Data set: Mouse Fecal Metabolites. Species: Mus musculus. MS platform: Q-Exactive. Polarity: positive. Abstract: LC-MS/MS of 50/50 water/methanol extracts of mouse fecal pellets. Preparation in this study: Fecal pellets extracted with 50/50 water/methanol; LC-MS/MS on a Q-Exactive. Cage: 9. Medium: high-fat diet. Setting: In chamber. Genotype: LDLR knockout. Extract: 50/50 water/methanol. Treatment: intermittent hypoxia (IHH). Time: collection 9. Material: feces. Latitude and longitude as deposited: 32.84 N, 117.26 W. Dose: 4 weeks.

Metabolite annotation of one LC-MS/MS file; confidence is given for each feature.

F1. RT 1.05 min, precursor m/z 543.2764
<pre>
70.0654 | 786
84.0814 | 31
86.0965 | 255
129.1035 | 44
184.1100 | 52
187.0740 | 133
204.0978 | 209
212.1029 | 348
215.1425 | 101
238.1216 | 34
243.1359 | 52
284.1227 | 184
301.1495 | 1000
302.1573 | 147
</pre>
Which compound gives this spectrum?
C23H39N6O9+; most likely C23H38N6O9 as [M+H]+. No structure assigned.
Assigned peaks: 302.1573: C9H24N3O8+; 243.1359: C12H15N6+; 215.1425: C15H19O+; 212.1029: C9H14N3O3+; 204.0978: C7H14N3O4+; 86.0965: C5H12N+; 70.0654: C4H8N+

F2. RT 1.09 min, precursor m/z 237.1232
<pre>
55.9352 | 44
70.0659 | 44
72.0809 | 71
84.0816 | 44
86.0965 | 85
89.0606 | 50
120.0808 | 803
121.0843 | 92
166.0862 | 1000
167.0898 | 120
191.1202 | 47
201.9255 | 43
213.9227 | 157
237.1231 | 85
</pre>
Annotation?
C12H17N2O3+; most likely C12H16N2O3 as [M+H]+. No structure assigned. Class: Carboxylic acids and derivatives.
Assigned peaks: 237.1231: precursor; 166.0862: C9H12NO2+; 120.0808: C8H10N+; 86.0965: C5H12N+; 84.0816: C5H10N+; 72.0809: C4H10N+; 70.0659: C4H8N+
Structure candidates for C12H16N2O3 [M+H]+, most likely first: Ala-phe, CC(N)C(=O)NC(Cc1ccccc1)C(=O)O, p=0.26; beta-Ala-Phe, NCCC(=O)NC(Cc1ccccc1)C(=O)O, p=0.05; 2-[[2-(methylamino)acetyl]amino]-3-phenylpropanoic acid, CNCC(=O)NC(Cc1ccccc1)C(=O)O (in silico), p=0.03; not listed, p=0.66

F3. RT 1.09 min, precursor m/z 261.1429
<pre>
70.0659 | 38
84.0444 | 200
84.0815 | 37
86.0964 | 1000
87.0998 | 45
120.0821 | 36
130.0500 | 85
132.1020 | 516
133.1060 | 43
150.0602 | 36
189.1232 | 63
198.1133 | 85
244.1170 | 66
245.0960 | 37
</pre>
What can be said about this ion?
Formula C11H20N2O5, ion [M+H]+. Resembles gamma-Glutamylleucine (O=C(O)C(CC(C)C)NC(=O)CCC(N)C(=O)O) but not peak for peak; possibly an isomer. Belongs to Organic acids and derivatives / Carboxylic acids and derivatives.
Assigned peaks: 244.1170: C11H18NO5+; 198.1133: C10H16NO3+; 132.1020: C6H14NO2+; 130.0500: C5H8NO3+; 86.0964: C5H12N+; 84.0444: C4H6NO+

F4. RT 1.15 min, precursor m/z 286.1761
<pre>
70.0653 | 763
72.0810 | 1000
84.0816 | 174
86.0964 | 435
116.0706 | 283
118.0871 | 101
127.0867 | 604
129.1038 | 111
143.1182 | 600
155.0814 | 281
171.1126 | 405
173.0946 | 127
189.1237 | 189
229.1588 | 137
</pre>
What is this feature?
C13H24N3O4+; most likely C13H23N3O4 as [M+H]+. No structure assigned. Class: Carboxylic acids and derivatives.
Assigned peaks: 189.1237: C8H17N2O3+; 173.0946: C10H11N3+•; 171.1126: C8H15N2O2+; 155.0814: C7H11N2O2+; 143.1182: C7H15N2O+; 127.0867: C6H11N2O+; 118.0871: C5H12NO2+; 116.0706: C5H10NO2+; 86.0964: C5H12N+; 84.0816: C5H10N+; 72.0810: C4H10N+; 70.0653: C4H8N+

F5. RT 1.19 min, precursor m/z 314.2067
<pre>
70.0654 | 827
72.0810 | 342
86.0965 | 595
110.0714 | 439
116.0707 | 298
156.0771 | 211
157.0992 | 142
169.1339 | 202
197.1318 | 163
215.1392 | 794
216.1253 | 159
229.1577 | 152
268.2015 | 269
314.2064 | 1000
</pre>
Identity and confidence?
C15H28N3O4+; most likely C15H27N3O4 as [M+H]+. No structure assigned.
Assigned peaks: 314.2064: precursor; 268.2015: C14H26N3O2+; 229.1577: C14H19N3+•; 216.1253: C13H16N2O+•; 215.1392: C10H19N2O3+; 169.1339: C9H17N2O+; 156.0771: C6H10N3O2+; 116.0707: C5H10NO2+; 110.0714: C5H8N3+; 86.0965: C5H12N+; 72.0810: C4H10N+; 70.0654: C4H8N+

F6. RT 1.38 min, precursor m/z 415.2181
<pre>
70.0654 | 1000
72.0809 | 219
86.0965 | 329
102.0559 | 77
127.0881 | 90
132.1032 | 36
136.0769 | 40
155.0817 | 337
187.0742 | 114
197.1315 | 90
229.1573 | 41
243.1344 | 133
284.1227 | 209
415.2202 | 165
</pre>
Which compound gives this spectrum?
C18H31N4O7+; most likely C18H30N4O7 as [M+H]+. No structure assigned. Class: Polypeptides.
Assigned peaks: 415.2202: precursor; 284.1227: C12H18N3O5+; 243.1344: C11H19N2O4+; 197.1315: C15H17+; 155.0817: C7H11N2O2+; 102.0559: C4H8NO2+; 86.0965: C5H12N+; 72.0809: C4H10N+; 70.0654: C4H8N+
Structure candidates for C18H30N4O7 [M+H]+, most likely first: CCC(C)C(NC(=O)C(CCC(=O)O)NC(=O)CNC(=O)C1CCCN1)C(=O)O (in silico), p=0.10; CC(C)CC(NC(=O)C(CCC(=O)O)NC(=O)CNC(=O)C1CCCN1)C(=O)O (in silico), p=0.09; not listed, p=0.81

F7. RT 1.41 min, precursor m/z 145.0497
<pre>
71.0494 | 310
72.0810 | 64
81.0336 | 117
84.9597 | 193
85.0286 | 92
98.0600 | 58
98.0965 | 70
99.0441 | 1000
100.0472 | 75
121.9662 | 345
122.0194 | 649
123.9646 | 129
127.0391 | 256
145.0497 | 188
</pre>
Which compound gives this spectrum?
Composition C6H9O4+; not identified further.
Assigned peaks: 145.0497: precursor; 127.0391: C6H7O3+; 99.0441: C5H7O2+; 85.0286: C4H5O2+; 81.0336: C5H5O+; 71.0494: C4H7O+

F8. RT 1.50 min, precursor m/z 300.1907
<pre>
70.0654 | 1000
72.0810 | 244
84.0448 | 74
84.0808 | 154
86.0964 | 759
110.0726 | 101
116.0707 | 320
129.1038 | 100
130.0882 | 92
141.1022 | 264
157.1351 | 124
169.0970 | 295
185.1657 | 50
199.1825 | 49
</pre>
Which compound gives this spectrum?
C14H26N3O4+; most likely C14H25N3O4 as [M+H]+. No structure assigned. Class: Carboxylic acids and derivatives.
Assigned peaks: 185.1657: C10H21N2O+; 169.0970: C8H13N2O2+; 141.1022: C7H13N2O+; 116.0707: C5H10NO2+; 86.0964: C5H12N+; 84.0808: C5H10N+; 84.0448: C4H6NO+; 72.0810: C4H10N+; 70.0654: C4H8N+
Structure candidates for C14H25N3O4 [M+H]+, most likely first: Ala-Ile-Pro, CCC(C)C(NC(=O)C(C)N)C(=O)N1CCCC1C(=O)O, p=0.20; Ala-Leu-Pro, CC(C)CC(NC(=O)C(C)N)C(=O)N1CCCC1C(=O)O, p=0.07; not listed, p=0.73

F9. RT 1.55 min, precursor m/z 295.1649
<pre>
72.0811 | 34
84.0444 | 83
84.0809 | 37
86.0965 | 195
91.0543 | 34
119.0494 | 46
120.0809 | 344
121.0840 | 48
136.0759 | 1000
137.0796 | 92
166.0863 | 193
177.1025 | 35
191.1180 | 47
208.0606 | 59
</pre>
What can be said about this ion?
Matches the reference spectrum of H-Tyr-Leu-OH. Formula C15H22N2O4, ion [M+H]+, structure CC(C)CC(NC(=O)C(N)Cc1ccc(O)cc1)C(=O)O. Regioisomers cannot be ruled out by MS2. (Organic acids and derivatives / Carboxylic acids and derivatives).
Assigned peaks: 177.1025: C10H13N2O+; 166.0863: C9H12NO2+; 136.0759: C8H10NO+; 120.0809: C8H10N+; 119.0494: C8H7O+; 91.0543: C7H7+; 86.0965: C5H12N+; 84.0809: C5H10N+; 84.0444: C4H6NO+; 72.0811: C4H10N+

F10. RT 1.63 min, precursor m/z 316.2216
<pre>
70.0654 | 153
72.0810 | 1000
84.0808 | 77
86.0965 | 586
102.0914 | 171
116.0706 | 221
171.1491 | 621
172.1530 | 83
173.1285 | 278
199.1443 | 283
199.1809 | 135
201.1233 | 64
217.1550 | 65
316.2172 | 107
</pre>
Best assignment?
C15H30N3O4+; most likely C15H29N3O4 as [M+H]+. No structure assigned.
Assigned peaks: 217.1550: C10H21N2O3+; 201.1233: C9H17N2O3+; 199.1809: C11H23N2O+; 199.1443: C10H19N2O2+; 173.1285: C8H17N2O2+; 171.1491: C9H19N2O+; 116.0706: C5H10NO2+; 102.0914: C5H12NO+; 86.0965: C5H12N+; 84.0808: C5H10N+; 72.0810: C4H10N+; 70.0654: C4H8N+

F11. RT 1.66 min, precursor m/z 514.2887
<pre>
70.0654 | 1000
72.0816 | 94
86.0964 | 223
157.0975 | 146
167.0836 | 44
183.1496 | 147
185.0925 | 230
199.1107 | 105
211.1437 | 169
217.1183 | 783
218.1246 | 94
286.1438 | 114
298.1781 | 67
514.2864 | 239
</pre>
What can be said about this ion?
C23H40N5O8+; most likely C23H39N5O8 as [M+H]+. No structure assigned. Class: Polypeptides.
Assigned peaks: 514.2864: precursor; 217.1183: C9H17N2O4+; 211.1437: C11H19N2O2+; 185.0925: C8H13N2O3+; 183.1496: C10H19N2O+; 157.0975: C7H13N2O2+; 86.0964: C5H12N+; 72.0816: C4H10N+; 70.0654: C4H8N+
Structure candidates for C23H39N5O8 [M+H]+, most likely first: CC(C)CC(N)C(=O)N1CCCC1C(=O)NC(CO)C(=O)N1CCCC1C(=O)NC(C(=O)O)C(C)O (in silico), p=0.06; CCC(C)C(N)C(=O)N1CCCC1C(=O)NC(CO)C(=O)N1CCCC1C(=O)NC(C(=O)O)C(C)O (in silico), p=0.05; not listed, p=0.89

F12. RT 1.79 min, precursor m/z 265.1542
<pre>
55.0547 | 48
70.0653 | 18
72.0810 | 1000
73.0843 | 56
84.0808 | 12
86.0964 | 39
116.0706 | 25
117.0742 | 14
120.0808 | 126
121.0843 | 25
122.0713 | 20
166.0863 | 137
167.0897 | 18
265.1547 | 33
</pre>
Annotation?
[M+H]+, C14H20N2O3, CC(C)C(N)C(=O)NC(Cc1ccccc1)C(=O)O, Valylphenylalanine [level 2] A positional isomer or stereoisomer could give the same spectrum. Compound class: Organic acids and derivatives > Carboxylic acids and derivatives.
Assigned peaks: 265.1547: precursor; 166.0863: C9H12NO2+ (*NC(Cc1ccccc1)C(=O)O); 120.0808: C8H10N+ phenylalanine immonium; 116.0706: C5H10NO2+; 86.0964: C5H12N+; 84.0808: C5H10N+; 72.0810: C4H10N+ valine immonium; 70.0653: C4H8N+; 55.0547: C4H7+

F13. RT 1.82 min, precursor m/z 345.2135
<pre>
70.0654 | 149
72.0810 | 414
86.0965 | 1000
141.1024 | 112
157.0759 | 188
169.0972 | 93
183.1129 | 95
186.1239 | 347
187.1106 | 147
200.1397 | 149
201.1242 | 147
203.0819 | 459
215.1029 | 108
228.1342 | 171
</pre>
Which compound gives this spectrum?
C15H29N4O5+; most likely C15H28N4O5 as [M+H]+. No structure assigned. Class: Polypeptides.
Assigned peaks: 228.1342: C10H18N3O3+; 215.1029: C9H15N2O4+; 201.1242: C9H17N2O3+; 200.1397: C9H18N3O2+; 186.1239: C8H16N3O2+; 183.1129: C9H15N2O2+; 169.0972: C8H13N2O2+; 157.0759: C10H9N2+; 141.1024: C7H13N2O+; 86.0965: C5H12N+; 72.0810: C4H10N+; 70.0654: C4H8N+
Structure candidates for C15H28N4O5 [M+H]+, most likely first: Leu-Asn-Val, CC(C)CC(N)C(=O)NC(CC(N)=O)C(=O)NC(C(=O)O)C(C)C, p=0.11; Ile-Asn-Val, CCC(C)C(N)C(=O)NC(CC(N)=O)C(=O)NC(C(=O)O)C(C)C, p=0.10; not listed, p=0.79

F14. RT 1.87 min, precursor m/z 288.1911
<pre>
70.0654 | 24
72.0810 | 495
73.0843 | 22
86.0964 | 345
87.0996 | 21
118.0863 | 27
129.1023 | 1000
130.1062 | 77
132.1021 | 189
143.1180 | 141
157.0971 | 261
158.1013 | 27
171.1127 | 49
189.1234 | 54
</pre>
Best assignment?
C13H26N3O4+; most likely C13H25N3O4 as [M+H]+. No structure assigned. Class: Carboxylic acids and derivatives.
Assigned peaks: 189.1234: C8H17N2O3+; 171.1127: C8H15N2O2+; 157.0971: C7H13N2O2+; 143.1180: C7H15N2O+; 132.1021: C6H14NO2+; 129.1023: C6H13N2O+; 86.0964: C5H12N+; 72.0810: C4H10N+
Structure candidates for C13H25N3O4 [M+H]+, most likely first: Gly-Val-Leu, CC(C)CC(NC(=O)C(NC(=O)CN)C(C)C)C(=O)O, p=0.32; Gly-Val-Ile, CCC(C)C(NC(=O)C(NC(=O)CN)C(C)C)C(=O)O, p=0.07; not listed, p=0.61

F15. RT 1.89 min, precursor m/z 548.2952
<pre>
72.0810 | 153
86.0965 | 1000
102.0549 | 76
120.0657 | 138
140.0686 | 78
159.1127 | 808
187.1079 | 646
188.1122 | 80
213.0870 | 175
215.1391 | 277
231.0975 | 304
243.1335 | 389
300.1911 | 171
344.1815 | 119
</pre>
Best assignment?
C23H42N5O10+; most likely C23H41N5O10 as [M+H]+. No structure assigned. Class: Carboxylic acids and derivatives.
Assigned peaks: 344.1815: C15H26N3O6+; 300.1911: C14H26N3O4+; 243.1335: C11H19N2O4+; 231.0975: C9H15N2O5+; 215.1391: C10H19N2O3+; 213.0870: C9H13N2O4+; 187.1079: C8H15N2O3+; 159.1127: C7H15N2O2+; 120.0657: C4H10NO3+; 102.0549: C4H8NO2+; 86.0965: C5H12N+; 72.0810: C4H10N+
Structure candidates for C23H41N5O10 [M+H]+, most likely first: CC(C)CC(NC(=O)C(NC(=O)C(N)CO)C(C)C)C(=O)NC(CCC(=O)O)C(=O)NC(C(=O)O)C(C)O (in silico), p=0.14; not listed, p=0.86

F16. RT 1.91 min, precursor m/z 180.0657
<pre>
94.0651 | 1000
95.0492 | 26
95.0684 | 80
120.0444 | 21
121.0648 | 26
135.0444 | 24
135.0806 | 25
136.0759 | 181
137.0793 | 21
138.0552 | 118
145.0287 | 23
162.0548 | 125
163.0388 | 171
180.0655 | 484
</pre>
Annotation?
Composition C9H10NO3+; not identified further.
Assigned peaks: 180.0655: precursor; 163.0388: C9H7O3+; 162.0548: C9H8NO2+; 138.0552: C7H8NO2+; 136.0759: C8H10NO+; 94.0651: C6H8N+

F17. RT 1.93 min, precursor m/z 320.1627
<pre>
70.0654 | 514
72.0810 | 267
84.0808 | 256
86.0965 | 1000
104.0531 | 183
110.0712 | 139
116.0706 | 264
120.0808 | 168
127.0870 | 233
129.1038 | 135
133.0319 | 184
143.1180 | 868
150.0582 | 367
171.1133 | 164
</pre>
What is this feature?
C13H26N3O4S+; most likely C13H25N3O4S as [M+H]+. No structure assigned.
Assigned peaks: 171.1133: C8H15N2O2+; 150.0582: C5H12NO2S+; 143.1180: C7H15N2O+; 133.0319: C5H9O2S+; 127.0870: C6H11N2O+; 120.0808: C8H10N+; 116.0706: C5H10NO2+; 110.0712: C5H8N3+; 104.0531: C4H10NS+; 86.0965: C5H12N+; 84.0808: C5H10N+; 72.0810: C4H10N+; 70.0654: C4H8N+
Structure candidates for C13H25N3O4S [M+H]+, most likely first: Gly-Ile-Met, CCC(C)C(NC(=O)CN)C(=O)NC(CCSC)C(=O)O, p=0.17; not listed, p=0.83

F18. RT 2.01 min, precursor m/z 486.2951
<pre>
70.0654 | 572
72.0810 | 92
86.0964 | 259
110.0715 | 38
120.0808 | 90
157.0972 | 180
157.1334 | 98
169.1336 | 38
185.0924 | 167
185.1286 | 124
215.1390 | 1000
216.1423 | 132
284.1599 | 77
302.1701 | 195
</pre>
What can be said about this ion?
C22H40N5O7+; most likely C22H39N5O7 as [M+H]+. No structure assigned. Class: Polypeptides.
Assigned peaks: 302.1701: C13H24N3O5+; 284.1599: C13H22N3O4+; 215.1390: C10H19N2O3+; 185.1286: C9H17N2O2+; 185.0924: C8H13N2O3+; 157.1334: C8H17N2O+; 157.0972: C7H13N2O2+; 120.0808: C8H10N+; 86.0964: C5H12N+; 72.0810: C4H10N+; 70.0654: C4H8N+
Structure candidates for C22H39N5O7 [M+H]+, most likely first: CC(C)CC(NC(=O)C(C)N)C(=O)NC(CO)C(=O)N1CCCC1C(=O)NC(C(=O)O)C(C)C (in silico), p=0.06; CC(C)CC(N)C(=O)NC(C)C(=O)NC(CO)C(=O)N1CCCC1C(=O)NC(C(=O)O)C(C)C (in silico), p=0.06; not listed, p=0.88

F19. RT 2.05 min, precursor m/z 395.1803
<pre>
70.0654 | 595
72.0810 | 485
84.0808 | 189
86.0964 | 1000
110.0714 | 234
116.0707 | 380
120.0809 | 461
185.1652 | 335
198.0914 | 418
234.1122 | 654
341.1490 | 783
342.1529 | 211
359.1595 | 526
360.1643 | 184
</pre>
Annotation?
C19H27N2O7+; most likely C19H26N2O7 as [M+H]+. No structure assigned. Class: Carboxylic acids and derivatives.
Assigned peaks: 359.1595: C19H23N2O5+; 341.1490: C19H21N2O4+; 234.1122: C13H16NO3+; 198.0914: C13H12NO+; 185.1652: C10H21N2O+; 120.0809: C8H10N+; 116.0707: C5H10NO2+; 86.0964: C5H12N+; 84.0808: C5H10N+; 72.0810: C4H10N+; 70.0654: C4H8N+

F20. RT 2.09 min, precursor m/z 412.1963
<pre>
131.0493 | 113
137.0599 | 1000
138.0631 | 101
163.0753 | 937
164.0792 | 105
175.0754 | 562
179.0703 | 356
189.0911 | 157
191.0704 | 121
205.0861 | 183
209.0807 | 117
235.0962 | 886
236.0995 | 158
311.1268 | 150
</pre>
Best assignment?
C20H30NO8+; most likely C20H26O8 as [M+NH4]+. No structure assigned.
Assigned peaks: 311.1268: C19H19O4+; 235.0962: C13H15O4+; 209.0807: C11H13O4+; 205.0861: C12H13O3+; 191.0704: C11H11O3+; 189.0911: C12H13O2+; 179.0703: C10H11O3+; 175.0754: C11H11O2+; 163.0753: C10H11O2+; 137.0599: C8H9O2+; 131.0493: C9H7O+
